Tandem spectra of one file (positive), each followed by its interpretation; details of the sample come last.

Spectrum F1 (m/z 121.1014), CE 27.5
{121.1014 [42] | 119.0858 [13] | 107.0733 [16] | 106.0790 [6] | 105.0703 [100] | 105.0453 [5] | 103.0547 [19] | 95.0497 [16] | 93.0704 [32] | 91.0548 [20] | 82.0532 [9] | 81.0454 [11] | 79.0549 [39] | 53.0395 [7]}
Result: Composition C9H13+; not identified further. Likely class: Benzene and substituted derivatives. (p = 1.00).
Peak assignments: 53.0395 C4H5+ loss of C5H8; 79.0549 C6H7+ loss of C3H6; 91.0548 C7H7+ loss of C2H6; 93.0704 C7H9+ loss of C2H4; 105.0703 C8H9+ loss of CH4; 121.1014 precursor

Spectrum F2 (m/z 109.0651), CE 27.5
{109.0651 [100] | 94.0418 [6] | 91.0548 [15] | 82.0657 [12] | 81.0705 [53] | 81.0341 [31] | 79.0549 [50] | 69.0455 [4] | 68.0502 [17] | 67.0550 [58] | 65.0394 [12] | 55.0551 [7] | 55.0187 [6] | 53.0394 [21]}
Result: Likely formula C7H8O ([M+H]+, ion C7H9O+). (p = 0.96).
Peak assignments: 53.0394 C4H5+ loss of C3H4O; 55.0187 C3H3O+ loss of C4H6; 55.0551 C4H7+ loss of C3H2O; 65.0394 C5H5+ loss of C2H4O; 67.0550 C5H7+ loss of C2H2O; 79.0549 C6H7+ loss of CH2O; 81.0341 C5H5O+ loss of C2H4; 81.0705 C6H9+ loss of CO; 91.0548 C7H7+ loss of H2O; 94.0418 C6H6O+•; 109.0651 precursor

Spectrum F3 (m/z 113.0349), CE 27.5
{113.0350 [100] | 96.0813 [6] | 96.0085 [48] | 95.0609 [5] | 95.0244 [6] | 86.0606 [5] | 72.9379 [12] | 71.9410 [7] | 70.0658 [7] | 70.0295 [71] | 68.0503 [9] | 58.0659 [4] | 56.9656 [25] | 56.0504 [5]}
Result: Likely formula C4H4N2O2 ([M+H]+, ion C4H5N2O2+). (p = 0.99).
Structure candidates for C4H4N2O2 [M+H]+, most likely first: 28% Uracil, O=c1cc[nH]c(=O)[nH]1; 7% 4-iminooxazin-3-one, N=c1cco[nH]c1=O; 3% N=c1cc[nH]c(=O)o1 (in silico); 62% something else
Peak assignments: 70.0295 C3H4NO+ loss of HNCO; 95.0244 C4H3N2O+ loss of H2O; 96.0085 C4H2NO2+ loss of NH3; 113.0350 precursor

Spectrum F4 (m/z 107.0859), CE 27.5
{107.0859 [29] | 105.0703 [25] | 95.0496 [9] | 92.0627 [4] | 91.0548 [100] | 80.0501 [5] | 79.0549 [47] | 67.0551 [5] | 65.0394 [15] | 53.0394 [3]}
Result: Composition C8H11+; not identified further. (p = 1.00).
Structure candidates for C8H12O [M+H-H2O]+, most likely first: 7% 2,5-dimethylcyclohexa-2,4-dien-1-ol, CC1=CC=C(C)C(O)C1; 6% 1,5-dimethylcyclohexa-2,4-dien-1-ol, CC1=CC=CC(C)(O)C1; 5% 1,4-dimethylcyclohexa-2,4-dien-1-ol, CC1=CCC(C)(O)C=C1; 82% something else
Peak assignments: 65.0394 C5H5+ loss of C3H6; 67.0551 C5H7+ loss of C3H4; 79.0549 C6H7+ loss of C2H4; 91.0548 C7H7+ loss of CH4; 107.0859 precursor

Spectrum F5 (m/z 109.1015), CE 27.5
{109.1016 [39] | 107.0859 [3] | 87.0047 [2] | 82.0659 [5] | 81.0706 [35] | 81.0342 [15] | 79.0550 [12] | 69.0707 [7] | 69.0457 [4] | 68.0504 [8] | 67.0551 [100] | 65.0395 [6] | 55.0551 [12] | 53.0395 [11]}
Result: Composition C8H13+; not identified further. (p = 1.00).
Peak assignments: 53.0395 C4H5+ loss of C4H8; 55.0551 C4H7+ loss of C4H6; 65.0395 C5H5+ loss of C3H8; 67.0551 C5H7+ loss of C3H6; 69.0707 C5H9+ loss of C3H4; 79.0550 C6H7+ loss of C2H6; 81.0706 C6H9+ loss of C2H4; 109.1016 precursor

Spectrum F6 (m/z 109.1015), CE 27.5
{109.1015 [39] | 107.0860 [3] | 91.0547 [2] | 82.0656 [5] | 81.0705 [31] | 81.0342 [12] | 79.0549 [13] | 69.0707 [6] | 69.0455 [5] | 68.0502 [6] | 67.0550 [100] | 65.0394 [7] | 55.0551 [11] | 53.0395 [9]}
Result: Composition C8H13+; not identified further. (p = 1.00).
Peak assignments: 53.0395 C4H5+ loss of C4H8; 55.0551 C4H7+ loss of C4H6; 65.0394 C5H5+ loss of C3H8; 67.0550 C5H7+ loss of C3H6; 69.0707 C5H9+ loss of C3H4; 79.0549 C6H7+ loss of C2H6; 81.0705 C6H9+ loss of C2H4; 109.1015 precursor

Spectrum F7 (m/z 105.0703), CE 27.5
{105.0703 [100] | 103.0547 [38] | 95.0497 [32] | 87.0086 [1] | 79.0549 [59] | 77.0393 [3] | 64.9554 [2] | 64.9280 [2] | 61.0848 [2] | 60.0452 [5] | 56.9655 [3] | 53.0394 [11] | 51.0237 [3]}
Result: Composition C8H9+; not identified further. (p = 1.00).
Peak assignments: 51.0237 C4H3+ loss of C4H6; 53.0394 C4H5+ loss of C4H4; 77.0393 C6H5+ loss of C2H4; 79.0549 C6H7+ loss of C2H2; 105.0703 precursor

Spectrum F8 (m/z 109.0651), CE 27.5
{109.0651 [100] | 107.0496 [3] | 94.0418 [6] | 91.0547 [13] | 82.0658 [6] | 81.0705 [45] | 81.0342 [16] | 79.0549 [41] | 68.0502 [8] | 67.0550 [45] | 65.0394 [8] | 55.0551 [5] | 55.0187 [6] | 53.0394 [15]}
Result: Likely formula C7H8O ([M+H]+, ion C7H9O+). (p = 0.97).
Peak assignments: 53.0394 C4H5+ loss of C3H4O; 55.0187 C3H3O+ loss of C4H6; 55.0551 C4H7+ loss of C3H2O; 65.0394 C5H5+ loss of C2H4O; 67.0550 C5H7+ loss of C2H2O; 79.0549 C6H7+ loss of CH2O; 81.0342 C5H5O+ loss of C2H4; 81.0705 C6H9+ loss of CO; 91.0547 C7H7+ loss of H2O; 94.0418 C6H6O+•; 109.0651 precursor

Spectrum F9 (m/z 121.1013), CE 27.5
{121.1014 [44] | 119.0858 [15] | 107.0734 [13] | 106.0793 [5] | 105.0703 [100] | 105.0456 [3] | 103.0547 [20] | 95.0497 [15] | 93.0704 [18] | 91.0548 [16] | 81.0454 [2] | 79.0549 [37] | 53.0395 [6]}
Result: Composition C9H13+; not identified further. Likely class: Benzene and substituted derivatives. (p = 1.00).
Peak assignments: 53.0395 C4H5+ loss of C5H8; 79.0549 C6H7+ loss of C3H6; 91.0548 C7H7+ loss of C2H6; 93.0704 C7H9+ loss of C2H4; 105.0703 C8H9+ loss of CH4; 121.1014 precursor

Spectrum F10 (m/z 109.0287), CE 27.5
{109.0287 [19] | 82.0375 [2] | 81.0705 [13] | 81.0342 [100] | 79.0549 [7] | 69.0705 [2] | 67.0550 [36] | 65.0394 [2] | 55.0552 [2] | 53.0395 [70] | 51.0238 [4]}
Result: Composition C6H5O2+; not identified further. (p = 1.00).
Structure candidates, most likely first: 43% 5-Hydroxymethyl-2-furancarboxaldehyde, O=Cc1ccc(CO)o1 as [M+H-H2O]+; 4% 1,4-benzoquinone, O=C1C=CC(=O)C=C1 as [M+H]+; 53% something else
Peak assignments: 53.0395 C4H5+ loss of C2O2; 81.0342 C5H5O+ loss of CO; 109.0287 precursor

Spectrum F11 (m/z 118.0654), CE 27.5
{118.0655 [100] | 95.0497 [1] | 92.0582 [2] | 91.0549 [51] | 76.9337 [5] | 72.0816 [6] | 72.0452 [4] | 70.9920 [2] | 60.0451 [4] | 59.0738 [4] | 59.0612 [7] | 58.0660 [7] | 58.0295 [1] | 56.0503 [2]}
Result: Composition C8H8N+; not identified further. (p = 0.98).
Peak assignments: 91.0549 C7H7+ loss of HCN; 118.0655 precursor

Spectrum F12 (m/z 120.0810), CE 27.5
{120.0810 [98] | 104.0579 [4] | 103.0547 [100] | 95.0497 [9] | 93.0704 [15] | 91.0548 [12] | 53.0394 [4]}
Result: Composition C8H10N+; not identified further. (p = 1.00).
Peak assignments: 91.0548 C7H7+ loss of CH3N; 93.0704 C7H9+ loss of HCN; 103.0547 C8H7+ loss of NH3; 120.0810 precursor

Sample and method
Source given for the study: Taraxacum mongolicum
Mass spectrometer: Q Exactive
Study: Reference metabolome of Taraxacum mongolicum, several tissues, redundant spectra removed
